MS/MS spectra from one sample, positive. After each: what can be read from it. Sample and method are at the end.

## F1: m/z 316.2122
1) 102.0916:100.0 C5H12NO+
2) 316.2123:39.4 C16H30NO5+ (precursor)
3) 123.1173:22.0 C9H15+
4) 62.0605:6.9 C2H8NO+
5) 81.0701:6.3 C6H9+
6) 103.0949:6.0
7) 128.1075:4.3 C7H14NO+
Call: Ion C16H30NO5+, likely [M+H]+ of C16H29NO5; structure open. Class: Fatty Acyls. Retention 1.8 min.
Structure candidates for C16H29NO5 [M+H]+, most likely first: COC(=O)CCC(=O)OCCN1C(C)(C)CC(O)CC1(C)C (11%); CC1(C)CC(OC(=O)CCCC(=O)O)CC(C)(C)N1CCO (in silico) (3%); COC(=O)CCC(=O)OC1CC(C)(C)N(CCO)C(C)(C)C1 (in silico) (3%); not listed (83%)

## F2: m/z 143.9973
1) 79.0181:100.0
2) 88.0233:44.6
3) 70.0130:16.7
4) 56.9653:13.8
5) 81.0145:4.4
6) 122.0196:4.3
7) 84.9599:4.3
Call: Unassigned. Retention 2.6 min.

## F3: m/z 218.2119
1) 218.2118:100.0 C12H28NO2+ (precursor)
2) 88.0759:10.3
3) 106.0866:8.0
4) 200.2018:6.3 C12H26NO+
5) 176.9725:5.8
6) 194.9833:3.6
7) 102.0915:2.8
8) 128.9513:2.8
9) 57.0704:2.5 C4H9+
10) 146.9618:2.3
11) 70.0655:2.3
12) 82.9452:0.9
13) 172.9528:0.9
14) 201.2049:0.9
15) 71.0858:0.7 C5H11+
16) 174.1864:0.6 C10H24NO+
Call: Composition C12H28NO2+; not identified further. Class: Fatty Acyls. Retention 2.8 min.

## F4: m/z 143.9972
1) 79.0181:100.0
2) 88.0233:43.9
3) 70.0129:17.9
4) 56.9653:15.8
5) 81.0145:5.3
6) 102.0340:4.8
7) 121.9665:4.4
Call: No annotation. Retention 3.5 min.

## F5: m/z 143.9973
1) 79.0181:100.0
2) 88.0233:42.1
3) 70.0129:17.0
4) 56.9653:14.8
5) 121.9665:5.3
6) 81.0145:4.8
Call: Unknown. Retention 3.7 min.

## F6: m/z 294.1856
1) 233.1329:100.0 C18H17+
2) 91.0544:64.3 C7H7+
3) 117.0703:43.0 C9H9+
4) 105.0702:41.3 C8H9+
5) 294.1858:26.3 C20H24NO+ (precursor)
6) 234.1362:23.2
7) 191.0862:20.0 C15H11+
8) 155.0860:13.3 C12H11+
9) 218.1096:7.8
10) 58.0657:7.4 C3H8N+
11) 205.1020:6.0 C16H13+
12) 92.0577:5.3
13) 106.0735:4.7
14) 118.0735:4.1
Call: Composition C20H24NO+; not identified further. Class: Dibenzocycloheptenes. Retention 3.9 min.

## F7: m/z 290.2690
1) 290.2696:100.0 C16H36NO3+ (precursor)
2) 242.2484:38.4 C15H32NO+
3) 88.0759:8.5 C4H10NO+
4) 243.2518:8.1
5) 122.0817:7.1 C4H12NO3+
6) 74.0605:7.0 C3H8NO+
7) 58.0657:5.7 C3H8N+
8) 56.0500:5.2 C3H6N+
9) 57.0705:3.4 C4H9+
10) 118.0867:3.2 C5H12NO2+
11) 121.0290:2.7
12) 272.2589:2.7 C16H34NO2+
13) 71.0859:2.5 C5H11+
14) 166.0868:2.0
15) 86.0602:1.9 C4H8NO+
Call: Ion C16H36NO3+, likely [M+H]+ of C16H35NO3; structure open. Class: Organonitrogen compounds. Retention 4.4 min.
Structure candidates for C16H35NO3 [M+H]+, most likely first: N,N-bis(2-hydroxyethyl)dodecan-1-amine oxide, CCCCCCCCCCCC[N+]([O-])(CCO)CCO (49%); not listed (51%)

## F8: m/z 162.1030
1) 162.1028:100.0 C9H12N3+ (precursor)
2) 122.0718:21.0 C6H8N3+
3) 121.0765:5.4 C7H9N2+
4) 100.0246:5.3
5) 122.0606:5.3
6) 123.0445:5.1
7) 135.0922:4.8 C8H11N2+
8) 105.0700:4.6 C8H9+
9) 123.0923:4.6 C7H11N2+
10) 91.0542:4.4 C7H7+
11) 133.1017:4.3
12) 136.0877:4.0 C7H10N3+
13) 84.0444:3.9
14) 123.0795:3.7 C6H9N3+•
15) 146.0719:3.7 C8H8N3+
16) 119.0861:3.3
17) 89.0599:3.2
18) 57.0705:3.1 C4H9+
Call: Ion C9H12N3+, likely [M+H]+ of C9H11N3; structure open. Retention 5.0 min.

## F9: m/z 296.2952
1) 296.2953:100.0 C19H38NO+ (precursor)
2) 83.0858:52.6 C6H11+
3) 69.0703:48.5 C5H9+
4) 97.1014:43.0 C7H13+
5) 60.0450:38.5 C2H6NO+
6) 57.0704:35.9 C4H9+
7) 254.2849:30.8 C17H36N+
8) 71.0860:28.3 C5H11+
9) 109.1016:27.1 C8H13+
10) 111.1171:22.6 C8H15+
11) 85.1014:20.6 C6H13+
12) 81.0702:20.0 C6H9+
13) 279.2326:19.7
14) 95.0857:19.5 C7H11+
15) 55.0548:18.0 C4H7+
16) 256.2639:18.0 C16H34NO+
17) 121.1017:15.4 C9H13+
18) 137.0968:12.2 C9H13O+
Call: Composition C19H38NO+; not identified further. Retention 5.2 min.

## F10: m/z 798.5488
1) 184.0741:100.0 C5H15NO4P+
2) 538.5222:54.2 C34H68NO3+
3) 539.5254:23.8
4) 326.3062:13.9 C20H40NO2+
5) 86.0967:11.8 C5H12N+
6) 95.0858:10.5 C7H11+
7) 81.0702:8.5 C6H9+
8) 308.2956:6.3 C20H38NO+
9) 67.0547:5.9 C5H7+
10) 60.0449:5.1 C2H6NO+
11) 84.0446:4.7 C4H6NO+
12) 266.2845:4.7 C18H36N+
13) 83.0858:4.5 C6H11+
14) 97.1016:4.1 C7H13+
Call: Ion C40H81NO12P+, likely [M+H]+ of C40H80NO12P; structure open. Class: Sphingolipids. Retention 5.2 min.

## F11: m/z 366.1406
1) 144.0661:100.0 C6H10NO3+
2) 186.0768:98.3 C8H12NO4+
3) 138.0557:92.6 C7H8NO2+
4) 126.0555:68.0 C6H8NO2+
5) 204.0876:54.9 C8H14NO5+
6) 60.0450:44.8 C2H6NO+
7) 168.0658:36.7 C8H10NO3+
8) 366.1395:34.8 C14H24NO10+ (precursor)
9) 184.0740:23.5 C9H12O4+•
10) 98.0601:9.8 C5H8NO+
11) 84.0447:9.6 C4H6NO+
12) 109.1014:9.3 C8H13+
13) 96.0446:8.4 C5H6NO+
14) 85.0286:8.4 C4H5O2+
15) 97.0288:8.3 C5H5O2+
16) 187.0808:7.6
17) 95.0859:7.1 C7H11+
18) 264.2700:6.3
Call: Composition C14H24NO10+; not identified further. Class: Organooxygen compounds. Retention 5.3 min.

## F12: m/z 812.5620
1) 184.0741:100.0 C5H15NO4P+
2) 552.5377:67.6 C35H70NO3+
3) 553.5411:26.1
4) 326.3058:18.2 C20H40NO2+
5) 86.0966:12.8 C5H12N+
6) 95.0857:11.0 C7H11+
7) 81.0702:10.7 C6H9+
8) 308.2953:9.3 C20H38NO+
9) 67.0547:8.5 C5H7+
10) 266.2846:7.3 C18H36N+
11) 83.0858:6.6 C6H11+
12) 60.0449:6.5 C2H6NO+
13) 534.5270:5.7 C35H68NO2+
14) 69.0703:5.7 C5H9+
15) 84.0446:5.3 C4H6NO+
16) 109.1016:5.1 C8H13+
17) 185.0776:4.9
18) 97.1015:4.6 C7H13+
Call: Ion C41H83NO12P+, likely [M+H]+ of C41H82NO12P; structure open. Class: Sphingolipids. Retention 5.3 min.

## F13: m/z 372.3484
1) 95.0857:100.0 C7H11+
2) 97.1014:94.4 C7H13+
3) 83.0858:89.8 C6H11+
4) 355.2636:86.9
5) 81.0702:84.2 C6H9+
6) 109.1016:69.4 C8H13+
7) 69.0703:63.1 C5H9+
8) 57.0704:48.9 C4H9+
9) 184.0743:41.8
10) 121.1016:40.6 C9H13+
11) 71.0859:39.4 C5H11+
12) 119.0860:37.9 C9H11+
13) 111.1172:32.9 C8H15+
14) 159.1172:32.4 C12H15+
15) 133.1019:31.5 C10H13+
16) 161.1327:30.6 C12H17+
17) 175.1487:30.2 C13H19+
18) 149.1330:30.1 C11H17+
Call: Formula only (level 4): C22H45NO3, [M+H]+. Retention 5.3 min.

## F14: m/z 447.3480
1) 293.2479:100.0 C19H33O2+
2) 95.0858:67.7 C7H11+
3) 81.0701:64.7 C6H9+
4) 109.1015:47.9 C8H13+
5) 279.2322:45.6 C18H31O2+
6) 261.2216:38.3 C18H29O+
7) 67.0546:38.1 C5H7+
8) 123.1173:30.7 C9H15+
9) 137.1332:22.7 C10H17+
10) 243.2113:21.6 C18H27+
11) 173.1333:20.3 C13H17+
12) 149.0965:18.6 C10H13O+
13) 311.2586:18.1 C19H35O3+
14) 149.1331:15.2 C11H17+
15) 93.0700:10.8 C7H9+
16) 165.0911:10.1 C10H13O2+
17) 69.0702:9.8 C5H9+
18) 133.1018:9.2 C10H13+
Call: Formula only (level 4): ion C28H47O4+; adduct uncertain. Retention 5.4 min.

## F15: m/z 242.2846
1) 242.2847:100.0 C16H36N+ (precursor)
2) 57.0704:32.5 C4H9+
3) 71.0860:26.9 C5H11+
4) 85.1014:10.6 C6H13+
5) 202.1094:8.9
6) 159.9695:5.7
7) 178.9752:5.1
8) 160.9648:4.7
9) 81.0701:4.0
10) 161.1324:4.0
11) 100.0759:4.0
12) 201.1145:3.8
13) 177.9804:3.5
14) 226.1807:3.1
15) 200.9963:3.0
16) 69.0703:2.9 C5H9+
17) 131.9747:2.9
18) 85.0650:2.7
Call: Composition C16H36N+; not identified further. Class: Organonitrogen compounds. Retention 5.4 min.

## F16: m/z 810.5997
1) 184.0740:100.0 C5H15NO4P+
2) 86.0966:17.3 C5H12N+
3) 146.9822:14.5
4) 552.5376:5.9 C35H70NO3+
5) 125.0003:5.2 C2H6O4P+
Call: Ion C46H85NO8P+, likely [M+H]+ of C46H84NO8P; structure open. Class: Glycerophospholipids. Retention 5.5 min.

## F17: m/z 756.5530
1) 184.0740:100.0 C5H15NO4P+
2) 86.0966:15.5 C5H12N+
3) 146.9823:11.5
4) 125.0003:4.8 C2H6O4P+
Call: Lipid PC 34:3 (C42H78NO8P, [M+H]+); chains and positions are not fixed. Retention 5.6 min.

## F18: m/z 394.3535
1) 89.0599:100.0
2) 133.0865:43.2
3) 195.1236:42.4 C8H19O5+
4) 57.0704:29.5 C4H9+
5) 71.0859:26.7 C5H11+
6) 140.0712:23.8
7) 377.3267:22.0 C21H45O5+
8) 85.1014:18.0 C6H13+
9) 157.0973:10.9
10) 177.1125:9.4
11) 107.0706:8.8 C4H11O3+
12) 118.0867:5.5
13) 271.1210:4.9
14) 90.0632:4.9
15) 378.3310:4.4
16) 151.0969:4.3 C6H15O4+
17) 97.1014:4.1 C7H13+
Call: Ion C21H48NO5+, likely [M+NH4]+ of C21H44O5; structure open. Class: Organooxygen compounds. Retention 5.6 min.
Structure candidates for C21H44O5 [M+NH4]+, most likely first: 2-[2-[2-(2-tridecoxyethoxy)ethoxy]ethoxy]ethanol, CCCCCCCCCCCCCOCCOCCOCCOCCO (30%); 2-[2-[2-[2-(11-methyldodecoxy)ethoxy]ethoxy]ethoxy]ethanol, CC(C)CCCCCCCCCCOCCOCCOCCOCCO (5%); not listed (65%)

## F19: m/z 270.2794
1) 270.2794:100.0 C17H36NO+ (precursor)
2) 158.1541:20.5 C9H20NO+
3) 71.0859:16.9 C5H11+
4) 57.0704:14.0 C4H9+
5) 102.0916:2.8 C5H12NO+
6) 159.1574:2.5
7) 229.1449:1.0
8) 86.0967:0.8 C5H12N+
Call: Ion C17H36NO+, likely [M+H]+ of C17H35NO; structure open. Retention 5.7 min.
Structure candidates for C17H35NO [M+H]+, most likely first: N,N-bis(2-ethylhexyl)formamide, CCCCC(CC)CN(C=O)CC(CC)CCCC (28%); N,N-dioctylformamide, CCCCCCCCN(C=O)CCCCCCCC (6%); N-octylnonanamide, CCCCCCCCNC(=O)CCCCCCCC (4%); not listed (62%)

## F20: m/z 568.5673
1) 60.0449:100.0 C2H6NO+
2) 282.2795:79.2 C18H36NO+
3) 284.2954:67.9 C18H38NO+
4) 300.2904:38.2 C18H38NO2+
5) 312.3271:35.8 C20H42NO+
6) 550.5584:28.4 C36H72NO2+
7) 266.2847:28.2 C18H36N+
8) 568.5659:21.6 C36H74NO3+ (precursor)
9) 283.2831:20.6
10) 281.2952:17.8
11) 95.0857:17.4 C7H11+
12) 302.3056:16.3 C18H40NO2+
13) 299.3062:13.2
14) 551.5614:11.9
15) 57.0704:11.9 C4H9+
16) 81.0701:11.8 C6H9+
17) 285.2989:10.8
18) 83.0857:10.5 C6H11+
Call: Composition C36H74NO3+; not identified further. Retention 5.7 min.
Structure candidates for C36H75NO4 [M+H-H2O]+, most likely first: CCCCCCCCCCCCCCCCCC(O)NC(CO)C(O)C(O)CCCCCCCCCCCCCC (in silico) (17%); not listed (83%)

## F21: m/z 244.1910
1) 163.1484:100.0 C12H19+
2) 81.0701:89.6 C6H9+
3) 83.0857:88.0 C6H11+
4) 97.1014:72.9 C7H13+
5) 181.1594:66.1 C12H21O+
6) 95.0857:55.4 C7H11+
7) 107.0859:52.9 C8H11+
8) 121.1016:52.2 C9H13+
9) 69.0703:39.6 C5H9+
10) 226.1805:36.3 C13H24NO2+
11) 55.0548:34.7 C4H7+
12) 67.0547:29.5 C5H7+
13) 93.0701:29.3 C7H9+
14) 97.0649:24.8 C6H9O+
15) 209.1544:20.0 C13H21O2+
16) 133.1019:18.5
17) 111.0807:18.0 C7H11O+
18) 173.1331:15.8 C13H17+
Call: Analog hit: Brassylic acid | O=C(O)CCCCCCCCCCCC(=O)O | [M+H]+ | delta -0.9840 | +HN -O. Likely C13H25NO3, observed as [M+H]+. Most simply O replaced by NH (such as acid to amide), position undetermined. Treat the relationship as a lead only. Retention 5.7 min.

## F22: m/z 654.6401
1) 60.0449:100.0 C2H6NO+
2) 266.2847:95.2 C18H36N+
3) 636.6293:70.9 C41H82NO3+
4) 95.0857:60.5 C7H11+
5) 81.0702:59.5 C6H9+
6) 284.2952:56.8 C18H38NO+
7) 109.1015:37.9 C8H13+
8) 314.2880:37.5
9) 67.0547:37.0 C5H7+
10) 83.0858:35.1 C6H11+
11) 264.2691:34.9 C18H34N+
12) 97.1014:33.8 C7H13+
13) 637.6336:33.6
14) 61.0112:31.9
15) 282.2794:31.8 C18H36NO+
16) 69.0703:30.1 C5H9+
17) 57.0705:22.2 C4H9+
18) 267.2881:21.9
Call: Ion C41H84NO4+, likely [M+H]+ of C41H83NO4; structure open. Class: Sphingolipids. Retention 5.9 min.

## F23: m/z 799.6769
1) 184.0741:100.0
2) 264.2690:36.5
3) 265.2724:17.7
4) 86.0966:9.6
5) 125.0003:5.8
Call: Unknown. Retention 6.2 min.

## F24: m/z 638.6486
1) 310.3110:100.0 C20H40NO+
2) 60.0449:68.2 C2H6NO+
3) 284.2952:61.3 C18H38NO+
4) 620.6358:56.8 C41H82NO2+
5) 264.2689:54.3 C18H34N+
6) 266.2853:41.2 C18H36N+
7) 95.0857:39.4 C7H11+
8) 265.2723:36.1
9) 309.3267:35.3
10) 81.0701:34.5 C6H9+
11) 354.3733:34.4 C23H48NO+
12) 621.6398:29.2
13) 69.0702:25.3 C5H9+
14) 67.0546:23.2 C5H7+
15) 311.3138:22.1
16) 282.2794:22.1 C18H36NO+
17) 97.1014:20.7 C7H13+
18) 57.0704:20.1 C4H9+
Call: Ion C41H84NO3+, likely [M+H]+ of C41H83NO3; structure open. Class: Sphingolipids. Retention 6.2 min.

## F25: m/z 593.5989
1) 310.3110:100.0 C20H40NO+
2) 236.2377:97.0 C16H30N+
3) 264.2690:38.1 C18H34N+
4) 240.2689:32.7 C16H34N+
5) 309.3268:28.7 C20H41N2+
6) 311.3143:23.0
7) 292.3002:22.4 C20H38N+
8) 327.3373:21.5 C20H43N2O+
9) 254.2845:14.8 C17H36N+
10) 254.2482:10.7 C16H32NO+
11) 237.2411:9.6
12) 224.2377:9.6 C15H30N+
13) 268.3002:7.4 C18H38N+
14) 354.3734:7.3 C23H48NO+
15) 82.0654:6.9 C5H8N+
16) 282.2794:6.2 C18H36NO+
17) 576.6095:5.6
18) 340.3576:5.2 C22H46NO+
Call: Ion C38H77N2O2+, likely [M+H]+ of C38H76N2O2; structure open. Retention 6.6 min.
Structure candidates for C38H76N2O2 [M+H]+, most likely first: N-(2-aminoethyl)-N-octadecanoyloctadecanamide, CCCCCCCCCCCCCCCCCC(=O)N(CCN)C(=O)CCCCCCCCCCCCCCCCC (39%); CCCCCCCCCCCCCCCCCC(=O)NCCNC(=O)CCCCCCCCCCCCCCCCC (18%); not listed (43%)

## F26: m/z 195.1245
1) 136.0876:100.0 C7H10N3+
2) 150.1031:49.9 C8H12N3+
3) 153.0775:38.0 C6H9N4O+
4) 112.0509:25.7 C4H6N3O+
5) 195.1240:24.7 C9H15N4O+ (precursor)
6) 178.0981:24.6 C9H12N3O+
7) 126.0667:21.9 C5H8N3O+
8) 154.0980:20.8 C7H12N3O+
9) 89.0599:20.6
10) 113.9640:20.5
11) 136.0512:13.9 C6H6N3O+
12) 123.0797:12.8 C6H9N3+•
13) 153.1138:12.8 C7H13N4+
14) 154.0615:11.8
15) 137.0714:11.5 C7H9N2O+
16) 153.1024:11.5 C8H13N2O+
17) 152.0822:11.2 C7H10N3O+
18) 135.0448:10.9
Call: Best ion formula, uncertain: C9H15N4O+. This ion alone may not settle the call. Retention 6.8 min.

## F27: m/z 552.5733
1) 268.3002:100.0 C18H38N+
2) 284.2953:27.1 C18H38NO+
3) 269.3036:19.6
4) 282.2794:18.0 C18H36NO+
5) 534.5635:17.4 C36H72NO+
6) 286.3105:10.4 C18H40NO+
7) 240.2689:10.4 C16H34N+
8) 69.0703:7.7 C5H9+
9) 535.5663:7.2
10) 97.1013:6.6 C7H13+
11) 280.2642:6.3 C18H34NO+
12) 285.2992:5.9
13) 83.0858:5.9 C6H11+
14) 57.0704:5.5 C4H9+
15) 95.0856:5.1 C7H11+
16) 283.2832:4.8
Call: Ion C36H74NO2+, likely [M+H]+ of C36H73NO2; structure open. Retention 6.8 min.
Structure candidates for C36H73NO2 [M+H]+, most likely first: N-[(2S,3R)-3-hydroxyoctadecan-2-yl]octadecanamide, CCCCCCCCCCCCCCCCCC(=O)NC(C)C(O)CCCCCCCCCCCCCCC (25%); N-(12-hydroxyoctadecyl)octadecanamide, CCCCCCCCCCCCCCCCCC(=O)NCCCCCCCCCCCC(O)CCCCCC (6%); not listed (69%)

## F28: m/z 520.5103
1) 280.2637:100.0 C18H34NO+
2) 502.4988:66.9 C34H64NO+
3) 520.5109:60.7 C34H66NO2+ (precursor)
4) 503.5019:45.6
5) 67.0546:44.3 C5H7+
6) 264.2690:43.3 C18H34N+
7) 83.0858:41.3 C6H11+
8) 69.0703:39.1 C5H9+
9) 95.0857:37.1 C7H11+
10) 81.0701:35.5 C6H9+
11) 93.0700:30.7 C7H9+
12) 57.0704:27.0 C4H9+
13) 79.0545:24.4 C6H7+
14) 121.1017:23.1 C9H13+
15) 97.1014:23.0 C7H13+
16) 55.0548:21.5 C4H7+
17) 109.1016:18.7 C8H13+
18) 281.2674:18.4
Call: Composition C34H66NO2+; not identified further. Retention 7.1 min.

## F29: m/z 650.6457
1) 264.2689:100.0 C18H34N+
2) 278.2845:59.0 C19H36N+
3) 265.2723:20.5
4) 279.2879:12.7
5) 282.2794:11.3 C18H36NO+
6) 252.2689:9.7 C17H34N+
7) 266.2851:7.0 C18H36N+
8) 296.2950:6.6 C19H38NO+
9) 82.0653:6.2 C5H8N+
10) 95.0856:4.3 C7H11+
Call: Fragments are those of a ceramide. Mass fits Cer 42:1;O2, C42H83NO3, as [M+H]+. Sum composition; the individual chains are not resolved. Retention 7.1 min.

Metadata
MS platform: Q-Exactive
Study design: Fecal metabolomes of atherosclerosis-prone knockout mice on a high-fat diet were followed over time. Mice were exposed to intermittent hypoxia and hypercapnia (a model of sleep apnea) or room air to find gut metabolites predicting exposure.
Run type: blank
Data set: assorted dataset
